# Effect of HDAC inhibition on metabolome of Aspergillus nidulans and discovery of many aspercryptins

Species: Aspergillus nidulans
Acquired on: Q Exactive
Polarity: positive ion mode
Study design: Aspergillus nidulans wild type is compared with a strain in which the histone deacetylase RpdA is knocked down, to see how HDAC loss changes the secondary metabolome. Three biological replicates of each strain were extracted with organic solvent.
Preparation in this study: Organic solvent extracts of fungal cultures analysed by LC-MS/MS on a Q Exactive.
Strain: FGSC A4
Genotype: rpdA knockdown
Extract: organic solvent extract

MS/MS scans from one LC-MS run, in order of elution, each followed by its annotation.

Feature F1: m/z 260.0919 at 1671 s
110.0604 = 103 C6H8NO+ (loss of C8H6O3) | 122.0603 = 967 C7H8NO+ (loss of C7H6O3) | 123.0443 = 84 C7H7O2+ (loss of C7H7NO2) | 138.0551 = 438 C7H8NO2+ (loss of C7H6O2) | 139.0391 = 178 C7H7O3+ (loss of C7H7NO) | 151.0391 = 999 C8H7O3+ (loss of C6H7NO) | 214.0863 = 84 C13H12NO2+ (loss of CH2O2) | 215.0703 = 195 C13H11O3+ (loss of CH3NO) | 217.0860 = 84 C13H13O3+ (loss of HNCO) | 232.0969 = 169 C13H14NO3+ (loss of CO) | 233.0809 = 879 C13H13O4+ (loss of HCN) | 242.0811 = 784 C14H12NO3+ (loss of H2O) | 243.0653 = 393 C14H11O4+ (loss of NH3) | 260.0916 = 944 C14H14NO4+ (precursor)
Assignment: Composition C14H14NO4+; not identified further. (p = 1.00)

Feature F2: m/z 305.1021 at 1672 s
111.1172 = 57 | 151.0755 = 413 C9H11O2+ (loss of C7H6O4) | 167.0705 = 26 | 179.0704 = 107 C10H11O3+ (loss of C6H6O3) | 203.0703 = 630 C12H11O3+ (loss of C4H6O3) | 204.0737 = 25 | 240.9794 = 40 | 247.0602 = 27 | 258.9900 = 36 | 259.0966 = 43 C15H15O4+ (loss of CH2O2) | 287.0578 = 39 | 287.0914 = 999 C16H15O5+ (loss of H2O) | 288.0948 = 67 | 305.1021 = 31 C16H17O6+ (precursor)
Assignment: Likely formula C16H16O6 ([M+H]+, ion C16H17O6+). (p = 0.97)

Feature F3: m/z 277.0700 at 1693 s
123.0444 = 23 | 124.0522 = 401 C7H8O2+• | 125.0236 = 393 C6H5O3+ (loss of C8H8O3) | 125.0600 = 670 C7H9O2+ (loss of C7H4O4) | 129.0185 = 24 | 133.0498 = 33 | 139.0391 = 153 C7H7O3+ (loss of C7H6O3) | 153.0184 = 80 C7H5O4+ (loss of C7H8O2) | 157.0497 = 999 C7H9O4+ (loss of C7H4O2) | 203.0916 = 43 | 231.0654 = 57 C13H11O4+ (loss of CH2O2) | 249.0759 = 71 C13H13O5+ (loss of CO) | 259.0605 = 35 | 277.0709 = 125 C14H13O6+ (precursor)
Assignment: Best ion formula, uncertain: C14H13O6+. (p = 0.53)

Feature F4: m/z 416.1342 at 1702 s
125.0600 = 490 C7H9O2+ | 139.0391 = 522 C7H7O3+ | 219.0653 = 521 C12H11O4+ (loss of C9H11NO4) | 227.0704 = 263 C14H11O3+ (loss of C7H11NO5) | 229.0496 = 366 C13H9O4+ (loss of C8H13NO4) | 233.0810 = 734 C13H13O4+ (loss of C8H9NO4) | 247.0602 = 329 C13H11O5+ (loss of C8H11NO3) | 257.0445 = 544 C14H9O5+ (loss of C7H13NO3) | 261.0758 = 431 C14H13O5+ (loss of C7H9NO3) | 275.0551 = 999 C14H11O6+ (loss of C7H11NO2) | 277.0709 = 314 C14H13O6+ (loss of C7H9NO2) | 300.1092 = 838 C13H18NO7+ (loss of C8H4O) | 371.1127 = 840 C20H19O7+ (loss of CH3NO) | 399.1078 = 305 C21H19O8+ (loss of NH3)
Assignment: Composition C21H22NO8+; not identified further. (p = 0.99)

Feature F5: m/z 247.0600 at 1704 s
89.0603 = 63 | 95.0860 = 53 | 97.1016 = 47 | 107.0706 = 55 | 129.0547 = 95 | 188.0705 = 55 | 191.0702 = 68 C11H11O3+ (loss of C2O2) | 201.0546 = 187 C12H9O3+ (loss of CH2O2) | 201.1021 = 60 | 219.0652 = 157 C12H11O4+ (loss of CO) | 229.0495 = 999 C13H9O4+ (loss of H2O) | 229.0859 = 52 | 230.0528 = 48 | 247.0600 = 780 C13H11O5+ (precursor)
Assignment: Composition C13H11O5+; not identified further. (p = 1.00) May be an in-source fragment of F4.

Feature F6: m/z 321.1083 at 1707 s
61.0405 = 28 | 122.0603 = 164 C7H8NO+ (loss of C8H9NO5) | 123.0443 = 59 C7H7O2+ (loss of C8H10N2O4) | 138.0551 = 113 C7H8NO2+ (loss of C8H9NO4) | 139.0391 = 39 | 151.0391 = 326 C8H7O3+ (loss of C7H10N2O3) | 165.0660 = 42 C8H9N2O2+ (loss of C7H8O4) | 217.0861 = 27 | 232.0969 = 43 C13H14NO3+ (loss of C2H3NO3) | 242.0812 = 181 C14H12NO3+ (loss of CH5NO3) | 243.0653 = 130 C14H11O4+ (loss of CH6N2O2) | 260.0918 = 999 C14H14NO4+ (loss of CH3NO2) | 261.0952 = 56 | 279.0866 = 30
Assignment: Best formula C15H16N2O6 as [M+H]+; not identified further.

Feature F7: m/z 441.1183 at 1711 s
257.0808 = 112 C15H13O4+ (loss of C8H8O5) | 259.0601 = 347 C14H11O5+ (loss of C9H10O4) | 260.0680 = 74 | 273.0757 = 70 | 285.0758 = 93 C16H13O5+ (loss of C7H8O4) | 349.1070 = 110 C21H17O5+ (loss of C2H4O4) | 353.1020 = 108 C20H17O6+ (loss of C3H4O3) | 377.1020 = 124 C22H17O6+ (loss of CH2O2 + H2O) | 381.0970 = 134 C21H17O7+ (loss of C2H4O2) | 395.1126 = 282 C22H19O7+ (loss of CH2O2) | 399.1078 = 111 C21H19O8+ (loss of C2H2O) | 405.0965 = 93 | 423.1074 = 999 C23H19O8+ (loss of H2O) | 441.1180 = 894 C23H21O9+ (precursor)
Assignment: Likely formula C23H20O9 ([M+H]+, ion C23H21O9+). (p = 0.93)

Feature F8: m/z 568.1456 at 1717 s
139.0391 = 281 C7H7O3+ | 259.0601 = 420 C14H11O5+ | 349.0705 = 158 | 367.0814 = 439 C20H15O7+ | 379.0813 = 223 C21H15O7+ (loss of C7H11NO5) | 381.0607 = 242 C20H13O8+ (loss of C8H13NO4) | 395.0761 = 450 C21H15O8+ (loss of C7H11NO4) | 409.0555 = 886 C21H13O9+ (loss of C7H13NO3) | 487.1026 = 502 C27H19O9+ (loss of CH7NO3) | 505.1133 = 675 C27H21O10+ (loss of CH5NO2) | 515.0977 = 996 C28H19O10+ (loss of 2 H2O + NH3) | 523.1238 = 236 C27H23O11+ (loss of CH3NO) | 533.1088 = 371 C28H21O11+ (loss of H2O + NH3) | 551.1187 = 999 C28H23O12+ (loss of NH3)
Assignment: Composition C28H26NO12+; not identified further. (p = 0.91)

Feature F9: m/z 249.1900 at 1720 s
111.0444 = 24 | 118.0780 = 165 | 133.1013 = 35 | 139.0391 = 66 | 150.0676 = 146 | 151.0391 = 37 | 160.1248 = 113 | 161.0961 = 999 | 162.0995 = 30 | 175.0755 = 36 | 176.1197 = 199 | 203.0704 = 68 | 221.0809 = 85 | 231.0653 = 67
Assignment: No confident match or formula.

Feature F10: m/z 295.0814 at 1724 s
109.0288 = 424 C6H5O2+ (loss of C8H10O5) | 139.0391 = 168 C7H7O3+ (loss of C7H8O4) | 141.0547 = 482 C7H9O3+ (loss of C7H6O4) | 151.0391 = 168 C8H7O3+ (loss of C6H8O4) | 155.0340 = 224 C7H7O4+ (loss of C7H8O3) | 157.0496 = 536 C7H9O4+ (loss of C7H6O3) | 165.0547 = 142 C9H9O3+ (loss of C5H6O4) | 221.0809 = 308 C12H13O4+ (loss of C2H2O3) | 231.0652 = 153 C13H11O4+ (loss of CH2O2 + H2O) | 235.0601 = 474 C12H11O5+ (loss of C2H4O2) | 249.0758 = 262 C13H13O5+ (loss of CH2O2) | 259.0601 = 532 C14H11O5+ (loss of 2 H2O) | 277.0708 = 283 C14H13O6+ (loss of H2O) | 295.0812 = 999 C14H15O7+ (precursor)
Assignment: Composition C14H15O7+; not identified further. (p = 0.99)

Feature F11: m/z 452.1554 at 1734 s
124.0521 = 61 | 299.0911 = 36 | 329.1015 = 40 | 341.1018 = 202 | 357.0965 = 115 | 359.1122 = 39 | 375.1073 = 203 | 385.0916 = 167 | 389.1228 = 44 | 403.1022 = 999 C20H19O9+ (loss of CH7NO) | 404.1054 = 40 | 417.1180 = 269 C21H21O9+ (loss of H2O + NH3) | 421.1128 = 86 C20H21O10+ (loss of CH5N) | 435.1294 = 188 C21H23O10+ (loss of NH3)
Assignment: Likely formula C21H22O10 ([M+NH4]+, ion C21H26NO10+). (p = 0.99)

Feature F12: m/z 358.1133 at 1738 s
91.0548 = 142 C7H7+ | 115.0393 = 180 C5H7O3+ | 139.0026 = 158 | 149.0234 = 115 C8H5O3+ | 164.1071 = 127 C10H14NO+ (loss of C5H6O8) | 179.0703 = 481 C10H11O3+ (loss of C5H9NO6) | 235.0600 = 549 C12H11O5+ (loss of C3H9NO4) | 249.0393 = 172 C12H9O6+ (loss of C3H11NO3) | 250.1883 = 197 | 263.0550 = 999 C13H11O6+ (loss of C2H9NO3) | 277.0343 = 117 C13H9O7+ (loss of C2H11NO2) | 277.0706 = 134 C14H13O6+ (loss of CH7NO3) | 291.0498 = 670 | 323.0757 = 149
Assignment: Likely formula C15H16O9 ([M+NH4]+, ion C15H20NO9+). (p = 0.96)

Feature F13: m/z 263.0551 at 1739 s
123.0443 = 119 C7H7O2+ (loss of C6H4O4) | 125.0236 = 98 C6H5O3+ (loss of C7H6O3) | 125.0599 = 205 | 139.0390 = 557 C7H7O3+ (loss of C6H4O3) | 141.0546 = 87 | 151.0390 = 65 C8H7O3+ (loss of C5H4O3) | 207.0653 = 104 C11H11O4+ (loss of C2O2) | 217.0497 = 95 C12H9O4+ (loss of CH2O2) | 217.0860 = 227 | 234.0844 = 111 | 235.0601 = 999 C12H11O5+ (loss of CO) | 245.0447 = 129 C13H9O5+ (loss of H2O) | 245.0810 = 196 | 263.0551 = 755 C13H11O6+ (precursor)
Assignment: Composition C13H11O6+; not identified further. (p = 0.97)

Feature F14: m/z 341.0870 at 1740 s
139.0026 = 195 | 139.0390 = 83 C7H7O3+ | 153.0183 = 236 C7H5O4+ (loss of C8H12O5) | 162.0550 = 256 | 169.0496 = 72 C8H9O4+ (loss of C7H8O5) | 179.0703 = 915 C10H11O3+ (loss of C5H6O6) | 180.0737 = 130 | 185.0445 = 76 C8H9O5+ (loss of C7H8O4) | 235.0601 = 999 C12H11O5+ (loss of C3H6O4) | 249.0394 = 81 C12H9O6+ (loss of C3H8O3) | 263.0550 = 648 C13H11O6+ (loss of C2H6O3) | 277.0707 = 133 C14H13O6+ (loss of CH2O2 + H2O) | 291.0499 = 241 C14H11O7+ (loss of CH6O2) | 312.1229 = 64
Assignment: Likely formula C15H16O9 ([M+H]+, ion C15H17O9+). (p = 0.93)

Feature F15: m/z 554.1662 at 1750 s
243.0652 = 225 C14H11O4+ | 259.0600 = 155 | 337.1069 = 265 | 353.1018 = 312 | 363.0861 = 226 | 379.0811 = 140 | 380.0884 = 100 | 381.0968 = 999 C21H17O7+ (loss of C7H11NO4) | 399.1074 = 462 C21H19O8+ (loss of C7H9NO3) | 473.1231 = 141 C27H21O8+ (loss of CH7NO3) | 491.1335 = 142 C27H23O9+ (loss of CH5NO2) | 501.1180 = 213 C28H21O9+ (loss of 2 H2O + NH3) | 519.1286 = 613 C28H23O10+ (loss of H2O + NH3) | 537.1392 = 310 C28H25O11+ (loss of NH3)
Assignment: Likely formula C28H24O11 ([M+NH4]+, ion C28H28NO11+). (p = 0.98)

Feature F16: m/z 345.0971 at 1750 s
139.0391 = 90 C7H7O3+ | 151.0390 = 638 C8H7O3+ (loss of C10H10O4) | 177.0547 = 147 C10H9O3+ (loss of C8H8O4) | 179.0705 = 202 C10H11O3+ (loss of C8H6O4) | 205.0497 = 411 C11H9O4+ (loss of C7H8O3) | 206.0576 = 284 C11H10O4+• | 207.0653 = 999 C11H11O4+ (loss of C7H6O3) | 257.0807 = 134 C15H13O4+ (loss of C3H4O3) | 285.0757 = 250 C16H13O5+ (loss of C2H4O2) | 287.0550 = 191 C15H11O6+ (loss of C3H6O) | 288.1312 = 89 | 299.0914 = 134 C17H15O5+ (loss of CH2O2) | 327.0869 = 210 C18H15O6+ (loss of H2O) | 345.0951 = 159 C18H17O7+ (precursor)
Assignment: Composition C18H17O7+; not identified further. (p = 1.00)

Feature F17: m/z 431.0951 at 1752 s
98.9847 = 98 | 139.0391 = 26 | 145.0472 = 999 C4H10NaO4+ | 208.9534 = 39 | 259.0601 = 37 | 275.0554 = 54 C14H11O6+ (loss of C5H9NaO4) | 309.0370 = 823 C15H10NaO6+ (loss of C4H10O4) | 310.0403 = 43 | 367.0814 = 86 C18H16NaO7+ (loss of CH2O2 + H2O) | 369.0976 = 26 | 385.0927 = 35 | 395.0766 = 36 | 413.0869 = 48 C19H18NaO9+ (loss of H2O) | 431.0961 = 112 C19H20NaO10+ (precursor)
Assignment: Composition C19H20NaO10+; not identified further. Another ion of the same compound would help confirm this. (p = 0.94)

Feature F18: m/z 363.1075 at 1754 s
149.0233 = 300 C8H5O3+ | 177.0547 = 604 C10H9O3+ (loss of C8H10O5) | 189.0547 = 233 C11H9O3+ (loss of C7H10O5) | 205.0496 = 245 C11H9O4+ (loss of C7H10O4) | 207.0652 = 561 C11H11O4+ (loss of C7H8O4) | 225.0757 = 548 C11H13O5+ (loss of C7H6O3) | 269.0807 = 296 C16H13O4+ (loss of C2H6O4) | 287.0548 = 241 | 299.0914 = 999 C17H15O5+ (loss of CH2O2 + H2O) | 317.1020 = 297 C17H17O6+ (loss of CH2O2) | 327.0864 = 375 C18H15O6+ (loss of 2 H2O) | 345.0584 = 564 | 345.0966 = 601 | 363.1069 = 582 C18H19O8+ (precursor)
Assignment: Likely formula C18H18O8 ([M+H]+, ion C18H19O8+). (p = 0.96)

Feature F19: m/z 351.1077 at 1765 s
139.0390 = 184 C7H7O3+ | 149.0598 = 185 C9H9O2+ | 151.0755 = 771 C9H11O2+ | 165.0547 = 245 C9H9O3+ (loss of C8H10O5) | 177.0547 = 264 C10H9O3+ (loss of C7H10O5) | 195.0653 = 999 C10H11O4+ (loss of C7H8O4) | 203.0704 = 297 C12H11O3+ (loss of C5H8O5) | 235.0602 = 571 C12H11O5+ (loss of C5H8O3) | 273.0758 = 193 C15H13O5+ (loss of C2H6O3) | 287.0915 = 249 C16H15O5+ (loss of CH2O2 + H2O) | 291.0864 = 289 C15H15O6+ (loss of C2H4O2) | 315.0863 = 347 C17H15O6+ (loss of 2 H2O) | 333.0970 = 610 C17H17O7+ (loss of H2O) | 351.1073 = 211 C17H19O8+ (precursor)
Assignment: Composition C17H19O8+; not identified further. (p = 1.00)

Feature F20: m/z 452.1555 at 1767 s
93.0552 = 45 C3H9O3+ | 124.0521 = 62 | 271.0965 = 38 | 341.1021 = 206 C19H17O6+ (loss of C2H9NO4) | 357.0970 = 118 C19H17O7+ (loss of C2H9NO3) | 359.1126 = 43 C19H19O7+ (loss of C2H7NO3) | 375.1076 = 215 C19H19O8+ (loss of C2H7NO2) | 385.0919 = 178 C20H17O8+ (loss of CH9NO2) | 389.1232 = 76 C20H21O8+ (loss of CH5NO2) | 403.1024 = 999 C20H19O9+ (loss of CH7NO) | 404.1059 = 69 | 417.1181 = 243 C21H21O9+ (loss of H2O + NH3) | 421.1130 = 86 C20H21O10+ (loss of CH5N) | 435.1291 = 189 C21H23O10+ (loss of NH3)
Assignment: Likely formula C21H22O10 ([M+NH4]+, ion C21H26NO10+). (p = 1.00)

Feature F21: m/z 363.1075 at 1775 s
149.0234 = 314 C8H5O3+ | 177.0547 = 522 C10H9O3+ (loss of C8H10O5) | 205.0496 = 261 C11H9O4+ (loss of C7H10O4) | 207.0653 = 999 C11H11O4+ (loss of C7H8O4) | 225.0758 = 812 C11H13O5+ (loss of C7H6O3) | 269.0808 = 442 C16H13O4+ (loss of C2H6O4) | 285.0757 = 303 C16H13O5+ (loss of C2H6O3) | 299.0914 = 959 C17H15O5+ (loss of CH2O2 + H2O) | 317.1021 = 347 C17H17O6+ (loss of CH2O2) | 327.0862 = 545 C18H15O6+ (loss of 2 H2O) | 345.0594 = 311 | 345.0969 = 751 C18H17O7+ (loss of H2O) | 345.1809 = 294 | 363.1068 = 452 C18H19O8+ (precursor)
Assignment: Likely formula C18H18O8 ([M+H]+, ion C18H19O8+). (p = 0.96)

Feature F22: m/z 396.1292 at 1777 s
111.0444 = 154 C6H7O2+ | 149.0597 = 364 C9H9O2+ | 151.0754 = 146 C9H11O2+ | 185.1172 = 614 C10H17O3+ | 205.0495 = 805 C11H9O4+ (loss of C7H13NO5) | 223.0600 = 999 C11H11O5+ (loss of C7H11NO4) | 259.0600 = 125 C14H11O5+ (loss of C4H11NO4) | 287.0549 = 410 | 313.0705 = 298 | 333.0962 = 165 | 343.0811 = 184 | 361.0913 = 425 | 379.1028 = 170 C18H19O9+ (loss of NH3) | 396.1298 = 163 C18H22NO9+ (precursor)
Assignment: Likely formula C18H18O9 ([M+NH4]+, ion C18H22NO9+). (p = 0.98)

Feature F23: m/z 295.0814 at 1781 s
109.0288 = 288 C6H5O2+ (loss of C8H10O5) | 139.0390 = 153 C7H7O3+ (loss of C7H8O4) | 141.0546 = 492 C7H9O3+ (loss of C7H6O4) | 155.0339 = 180 C7H7O4+ (loss of C7H8O3) | 157.0496 = 999 C7H9O4+ (loss of C7H6O3) | 191.0703 = 141 C11H11O3+ (loss of C3H4O4) | 203.0914 = 227 | 235.0601 = 184 C12H11O5+ (loss of C2H4O2) | 249.0758 = 168 C13H13O5+ (loss of CH2O2) | 259.0601 = 626 C14H11O5+ (loss of 2 H2O) | 260.0635 = 136 | 261.0758 = 135 | 279.0863 = 151 | 295.0813 = 270 C14H15O7+ (precursor)
Assignment: Likely formula C14H14O7 ([M+H]+, ion C14H15O7+). (p = 0.88)

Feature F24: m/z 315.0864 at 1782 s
91.0548 = 303 C7H7+ | 92.0581 = 180 | 123.0443 = 46 C7H7O2+ (loss of C10H8O4) | 149.0234 = 135 C8H5O3+ (loss of C9H10O3) | 150.0267 = 105 | 151.0390 = 36 C8H7O3+ (loss of C9H8O3) | 177.0547 = 51 C10H9O3+ (loss of C7H6O3) | 233.0445 = 222 C12H9O5+ (loss of C5H6O) | 245.0809 = 31 C14H13O4+ (loss of C3H2O2) | 259.0965 = 36 C15H15O4+ (loss of C2O2) | 269.0809 = 33 C16H13O4+ (loss of CH2O2) | 287.0913 = 159 C16H15O5+ (loss of CO) | 297.0758 = 49 C17H13O5+ (loss of H2O) | 315.0862 = 999 C17H15O6+ (precursor)
Assignment: Likely formula C17H14O6 ([M+H]+, ion C17H15O6+). (p = 0.99)

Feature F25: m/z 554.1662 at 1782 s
243.0653 = 309 C14H11O4+ | 259.0601 = 93 C14H11O5+ | 337.1071 = 328 C20H17O5+ | 353.1021 = 293 C20H17O6+ | 363.0862 = 243 | 379.0815 = 122 C21H15O7+ (loss of C7H13NO4) | 380.0887 = 120 | 381.0969 = 999 C21H17O7+ (loss of C7H11NO4) | 399.1076 = 528 C21H19O8+ (loss of C7H9NO3) | 473.1234 = 176 C27H21O8+ (loss of CH7NO3) | 491.1337 = 144 C27H23O9+ (loss of CH5NO2) | 501.1183 = 263 C28H21O9+ (loss of 2 H2O + NH3) | 519.1288 = 584 C28H23O10+ (loss of H2O + NH3) | 537.1394 = 407 C28H25O11+ (loss of NH3)
Assignment: Likely formula C28H24O11 ([M+NH4]+, ion C28H28NO11+). (p = 0.98)

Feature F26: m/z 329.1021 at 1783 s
98.9846 = 199 | 174.9923 = 49 | 176.9894 = 21 | 191.0703 = 24 | 247.0601 = 999 C13H11O5+ (loss of C5H6O) | 248.0635 = 37 | 255.1018 = 22 | 283.0965 = 26 | 297.0757 = 27 | 301.1072 = 35 | 311.0914 = 127 C18H15O5+ (loss of H2O) | 329.1020 = 170 C18H17O6+ (precursor)
Assignment: Likely formula C18H16O6 ([M+H]+, ion C18H17O6+). (p = 0.87)

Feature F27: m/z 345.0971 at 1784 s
151.0391 = 430 C8H7O3+ (loss of C10H10O4) | 177.0549 = 110 C10H9O3+ (loss of C8H8O4) | 179.0704 = 600 C10H11O3+ (loss of C8H6O4) | 180.0737 = 89 | 205.0497 = 420 C11H9O4+ (loss of C7H8O3) | 206.0577 = 257 C11H10O4+• | 207.0653 = 999 C11H11O4+ (loss of C7H6O3) | 257.0810 = 174 C15H13O4+ (loss of C3H4O3) | 285.0757 = 315 C16H13O5+ (loss of C2H4O2) | 299.0916 = 143 C17H15O5+ (loss of CH2O2) | 309.0756 = 77 | 327.0866 = 415 C18H15O6+ (loss of H2O) | 327.1224 = 79 | 345.0963 = 254 C18H17O7+ (precursor)
Assignment: Likely formula C18H16O7 ([M+H]+, ion C18H17O7+). (p = 0.94)

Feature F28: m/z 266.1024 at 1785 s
98.9847 = 25 | 139.0391 = 31 | 177.0911 = 95 C11H13O2+ (loss of C2H3NO3) | 219.0653 = 28 | 220.0969 = 999 C12H14NO3+ (loss of CH2O2) | 221.0810 = 86 C12H13O4+ (loss of CH3NO) | 221.1000 = 39 | 231.0653 = 30 | 249.0758 = 142 C13H13O5+ (loss of NH3) | 266.1023 = 136 C13H16NO5+ (precursor)
Assignment: Composition C13H16NO5+; not identified further. (p = 0.99)

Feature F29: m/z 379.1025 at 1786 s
69.0343 = 27 | 87.0447 = 52 C4H7O2+ | 100.1126 = 26 | 185.1174 = 27 | 229.0497 = 162 C13H9O4+ (loss of C5H10O5) | 247.0602 = 152 C13H11O5+ (loss of C5H8O4) | 259.0603 = 43 C14H11O5+ (loss of C4H8O4) | 275.0550 = 999 C14H11O6+ (loss of C4H8O3) | 276.0585 = 43 | 287.0551 = 41 C15H11O6+ (loss of C3H8O3)
Assignment: Likely formula C18H18O9 ([M+H]+, ion C18H19O9+). (p = 0.96)

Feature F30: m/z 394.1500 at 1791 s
127.0392 = 235 C6H7O3+ | 150.0270 = 229 | 178.0628 = 285 C10H10O3+• | 191.0704 = 412 C11H11O3+ | 193.0498 = 692 C10H9O4+ | 195.0654 = 999 C10H11O4+ (loss of C9H13NO4) | 207.0654 = 448 C11H11O4+ (loss of C8H13NO4) | 229.0862 = 256 C14H13O3+ (loss of C5H11NO5) | 237.0759 = 431 C12H13O5+ (loss of C7H11NO3) | 315.0864 = 254 C17H15O6+ (loss of C2H9NO2) | 349.0919 = 555 C17H17O8+ (loss of C2H7N) | 357.0970 = 468 | 358.1006 = 207 | 394.1500 = 287 C19H24NO8+ (precursor)
Assignment: Likely formula C19H20O8 ([M+NH4]+, ion C19H24NO8+). (p = 0.97)

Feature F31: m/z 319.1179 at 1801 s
123.0443 = 93 C7H7O2+ (loss of C10H12O4) | 125.0599 = 68 C7H9O2+ (loss of C10H10O4) | 139.0390 = 78 C7H7O3+ (loss of C10H12O3) | 151.0755 = 164 C9H11O2+ (loss of C8H8O4) | 157.0496 = 67 C7H9O4+ (loss of C10H10O2) | 179.0706 = 149 C10H11O3+ (loss of C7H8O3) | 181.0860 = 999 C10H13O3+ (loss of C7H6O3) | 243.0654 = 84 C14H11O4+ (loss of C3H8O2) | 255.1016 = 68 C16H15O3+ (loss of CH2O2 + H2O) | 259.0602 = 246 C14H11O5+ (loss of C3H8O) | 273.1121 = 131 C16H17O4+ (loss of CH2O2) | 283.0966 = 309 C17H15O4+ (loss of 2 H2O) | 301.1071 = 515 C17H17O5+ (loss of H2O) | 319.1179 = 93 C17H19O6+ (precursor)
Assignment: Likely formula C17H18O6 ([M+H]+, ion C17H19O6+). (p = 0.97).
Possible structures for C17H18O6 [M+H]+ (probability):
Versispiroketal A, CC1=CC(=O)C2(O)CC(C)(O)C1C21Oc2cc(C)cc(O)c2O1, p=0.41
not listed, p=0.59

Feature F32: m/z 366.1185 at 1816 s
137.0598 = 63 C8H9O2+ | 139.0391 = 65 C7H7O3+ | 147.0441 = 117 C9H7O2+ | 165.0548 = 112 C9H9O3+ | 175.0391 = 75 C10H7O3+ (loss of C7H13NO5) | 177.0547 = 126 C10H9O3+ (loss of C7H11NO5) | 193.0497 = 691 C10H9O4+ (loss of C7H11NO4) | 211.0602 = 999 C10H11O5+ (loss of C7H9NO3) | 269.0809 = 386 C16H13O4+ (loss of CH7NO4) | 285.0758 = 64 C16H13O5+ (loss of CH7NO3) | 287.0914 = 66 C16H15O5+ (loss of CH5NO3) | 313.0707 = 123 C17H13O6+ (loss of 2 H2O + NH3) | 331.0812 = 583 C17H15O7+ (loss of H2O + NH3) | 349.0917 = 676 C17H17O8+ (loss of NH3)
Assignment: Best ion formula, uncertain: C17H20NO8+. Another ion of the same compound would help confirm this. (p = 0.72)

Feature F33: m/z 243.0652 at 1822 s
121.0650 = 36 | 159.0806 = 20 | 187.0754 = 120 C12H11O2+ (loss of C2O2) | 215.0703 = 999 C13H11O3+ (loss of CO) | 216.0737 = 33 | 243.0652 = 804 C14H11O4+ (precursor)
Assignment: Composition C14H11O4+; not identified further. (p = 1.00)
